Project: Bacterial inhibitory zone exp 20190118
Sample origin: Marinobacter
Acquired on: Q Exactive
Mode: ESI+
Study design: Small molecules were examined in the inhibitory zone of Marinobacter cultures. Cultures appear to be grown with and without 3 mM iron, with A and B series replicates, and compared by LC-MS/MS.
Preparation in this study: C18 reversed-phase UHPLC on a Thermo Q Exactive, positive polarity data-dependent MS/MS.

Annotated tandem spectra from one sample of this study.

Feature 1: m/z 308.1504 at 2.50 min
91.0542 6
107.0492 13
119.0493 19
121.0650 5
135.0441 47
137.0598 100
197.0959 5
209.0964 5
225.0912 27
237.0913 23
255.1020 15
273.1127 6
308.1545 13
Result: Likely formula C16H18O5 ([M+NH4]+, ion C16H22NO5+). (p = 0.91).
Chance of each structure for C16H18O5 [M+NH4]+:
  0.10 OCc1cccc(COCc2cccc(CO)c2O)c1O
  0.90 something else
Peaks:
  91.0542: C7H7+
  107.0492: C7H7O+
  119.0493: C8H7O+
  121.0650: C8H9O+
  135.0441: C8H7O2+
  137.0598: C8H9O2+
  197.0959: C14H13O+
  209.0964: C15H13O+ (loss of CH9NO4)
  225.0912: C15H13O2+ (loss of CH9NO3)
  237.0913: C16H13O2+ (loss of H9NO3)
  255.1020: C16H15O3+ (loss of 2 H2O + NH3)
  273.1127: C16H17O4+ (loss of H2O + NH3)

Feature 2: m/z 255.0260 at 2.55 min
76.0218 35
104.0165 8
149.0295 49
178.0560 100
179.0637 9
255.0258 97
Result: Ion formula probably C10H11N2O2S2+. (p = 0.76).
Peaks:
  76.0218: C2H6NS+
  104.0165: C3H6NOS+
  149.0295: C8H7NS+•
  178.0560: C9H10N2S+•
  179.0637: C9H11N2S+ (loss of CO2S)
  255.0258: precursor

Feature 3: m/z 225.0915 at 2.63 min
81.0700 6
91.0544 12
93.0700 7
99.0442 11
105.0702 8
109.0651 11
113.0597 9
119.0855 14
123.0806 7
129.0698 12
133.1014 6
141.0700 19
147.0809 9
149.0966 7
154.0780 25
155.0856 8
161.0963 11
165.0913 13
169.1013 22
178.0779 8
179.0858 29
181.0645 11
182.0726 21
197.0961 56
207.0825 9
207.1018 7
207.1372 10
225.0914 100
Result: The ion is C15H13O2+. (p = 0.99).
Peaks:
  91.0544: C7H7+
  93.0700: C7H9+
  99.0442: C5H7O2+
  105.0702: C8H9+
  109.0651: C7H9O+
  129.0698: C10H9+ (loss of C5H4O2)
  141.0700: C11H9+ (loss of C4H4O2)
  154.0780: C12H10+•
  155.0856: C12H11+ (loss of C3H2O2)
  169.1013: C13H13+ (loss of C2O2)
  178.0779: C14H10+•
  179.0858: C14H11+ (loss of CH2O2)
  181.0645: C13H9O+ (loss of C2H4O)
  182.0726: C13H10O+•
  197.0961: C14H13O+ (loss of CO)
  225.0914: precursor

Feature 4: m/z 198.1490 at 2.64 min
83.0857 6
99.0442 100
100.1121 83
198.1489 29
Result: Likely formula C11H19NO2 ([M+H]+, ion C11H20NO2+). (p = 0.97).
Chance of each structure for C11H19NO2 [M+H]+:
  0.36 N-cyclohexyl-4-oxopentanamide, CC(=O)CCC(=O)NC1CCCCC1
  0.64 something else
Peaks:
  83.0857: C6H11+
  99.0442: C5H7O2+ (loss of C6H13N)
  100.1121: C6H14N+ (loss of C5H6O2)
  198.1489: precursor

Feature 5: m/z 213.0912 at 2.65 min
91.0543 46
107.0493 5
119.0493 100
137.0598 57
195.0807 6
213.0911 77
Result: The ion is C14H13O2+. (p = 1.00).
Peaks:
  91.0543: C7H7+
  107.0493: C7H7O+
  119.0493: C8H7O+ (loss of C6H6O)
  137.0598: C8H9O2+ (loss of C6H4)
  195.0807: C14H11O+ (loss of H2O)
  213.0911: precursor

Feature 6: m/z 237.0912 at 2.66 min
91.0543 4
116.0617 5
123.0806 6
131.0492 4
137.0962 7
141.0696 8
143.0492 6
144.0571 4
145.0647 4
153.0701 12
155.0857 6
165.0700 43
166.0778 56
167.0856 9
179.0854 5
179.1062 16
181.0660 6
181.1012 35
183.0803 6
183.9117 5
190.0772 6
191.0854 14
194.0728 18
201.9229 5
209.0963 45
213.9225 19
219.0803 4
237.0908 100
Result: The ion is C16H13O2+. (p = 1.00).
Peaks:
  91.0543: C7H7+
  131.0492: C9H7O+
  141.0696: C11H9+ (loss of C5H4O2)
  143.0492: C10H7O+ (loss of C6H6O)
  145.0647: C10H9O+ (loss of C6H4O)
  153.0701: C12H9+ (loss of C4H4O2)
  155.0857: C12H11+ (loss of C4H2O2)
  165.0700: C13H9+ (loss of C3H4O2)
  166.0778: C13H10+•
  167.0856: C13H11+ (loss of C3H2O2)
  179.0854: C14H11+ (loss of C2H2O2)
  181.0660: C13H9O+ (loss of C3H4O)
  181.1012: C14H13+ (loss of C2O2)
  183.0803: C13H11O+ (loss of C3H2O)
  190.0772: C15H10+•
  191.0854: C15H11+ (loss of CH2O2)
  194.0728: C14H10O+•
  209.0963: C15H13O+ (loss of CO)
  219.0803: C16H11O+ (loss of H2O)
  237.0908: precursor

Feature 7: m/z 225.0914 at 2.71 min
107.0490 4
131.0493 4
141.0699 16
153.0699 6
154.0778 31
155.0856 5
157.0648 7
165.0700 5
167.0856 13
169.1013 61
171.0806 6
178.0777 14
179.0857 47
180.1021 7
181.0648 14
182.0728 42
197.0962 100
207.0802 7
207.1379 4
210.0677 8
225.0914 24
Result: The ion is C15H13O2+. (p = 1.00).
Peaks:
  107.0490: C7H7O+
  131.0493: C9H7O+ (loss of C6H6O)
  141.0699: C11H9+ (loss of C4H4O2)
  153.0699: C12H9+ (loss of C3H4O2)
  154.0778: C12H10+•
  155.0856: C12H11+ (loss of C3H2O2)
  157.0648: C11H9O+ (loss of C4H4O)
  165.0700: C13H9+ (loss of C2H4O2)
  167.0856: C13H11+ (loss of C2H2O2)
  169.1013: C13H13+ (loss of C2O2)
  171.0806: C12H11O+ (loss of C3H2O)
  178.0777: C14H10+•
  179.0857: C14H11+ (loss of CH2O2)
  181.0648: C13H9O+ (loss of C2H4O)
  182.0728: C13H10O+•
  197.0962: C14H13O+ (loss of CO)
  207.0802: C15H11O+ (loss of H2O)
  225.0914: precursor

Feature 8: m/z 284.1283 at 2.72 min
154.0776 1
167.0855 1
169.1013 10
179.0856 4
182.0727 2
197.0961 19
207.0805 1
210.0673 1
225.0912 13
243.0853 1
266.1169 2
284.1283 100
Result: Likely formula C17H17NO3 ([M+H]+, ion C17H18NO3+). (p = 0.73).
Peaks:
  167.0855: C13H11+
  169.1013: C13H13+
  179.0856: C14H11+
  182.0727: C13H10O+•
  197.0961: C14H13O+ (loss of C3H5NO2)
  207.0805: C15H11O+ (loss of C2H7NO2)
  225.0912: C15H13O2+ (loss of C2H5NO)
  266.1169: C17H16NO2+ (loss of H2O)
  284.1283: precursor
